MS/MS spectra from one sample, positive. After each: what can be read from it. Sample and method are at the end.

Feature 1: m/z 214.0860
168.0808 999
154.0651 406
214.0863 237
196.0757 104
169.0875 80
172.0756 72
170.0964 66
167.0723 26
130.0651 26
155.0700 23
Ion formula C13H12NO2+; adduct and structure open. Elutes at 106 s.
Peaks:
  m/z 154.0651 C11H8N+ (loss of C2H4O2)
  m/z 168.0808 C12H10N+ (loss of CH2O2)
  m/z 170.0964 C12H12N+ (loss of CO2)
  m/z 172.0756 C11H10NO+ (loss of C2H2O)
  m/z 196.0757 C13H10NO+ (loss of H2O)
  m/z 214.0863 C13H12NO2+ (precursor)

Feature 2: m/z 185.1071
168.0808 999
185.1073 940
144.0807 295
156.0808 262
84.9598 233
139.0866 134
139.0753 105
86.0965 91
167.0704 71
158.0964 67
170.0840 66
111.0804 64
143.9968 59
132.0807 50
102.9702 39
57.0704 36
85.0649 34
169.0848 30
Ion formula C12H13N2+; adduct and structure open. Possibly formed in the source. Elutes at 106 s.
Peaks:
  m/z 132.0807 C9H10N+ (loss of C3H3N)
  m/z 144.0807 C10H10N+ (loss of C2H3N)
  m/z 156.0808 C11H10N+ (loss of CH3N)
  m/z 158.0964 C11H12N+ (loss of HCN)
  m/z 168.0808 C12H10N+ (loss of NH3)
  m/z 185.1073 C12H13N2+ (precursor)

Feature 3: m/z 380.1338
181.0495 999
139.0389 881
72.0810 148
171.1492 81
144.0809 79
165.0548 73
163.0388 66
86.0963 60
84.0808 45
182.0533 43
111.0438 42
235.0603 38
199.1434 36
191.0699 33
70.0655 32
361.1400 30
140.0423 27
C18H22NO8+; most likely C18H18O8 as [M+NH4]+. No structure assigned. Elutes at 107 s.
Peaks:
  m/z 111.0438 C6H7O2+
  m/z 139.0389 C7H7O3+
  m/z 163.0388 C9H7O3+
  m/z 165.0548 C9H9O3+
  m/z 181.0495 C9H9O4+

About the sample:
Organism or sample type: Homo sapiens
Mass spectrometer: Q Exactive
Method: C18 RP UHPLC positive, Q Exactive
Material: stool
Treatment: stored dry (no buffer)
Dataset: Neurogerm Core buffer-stored samples.
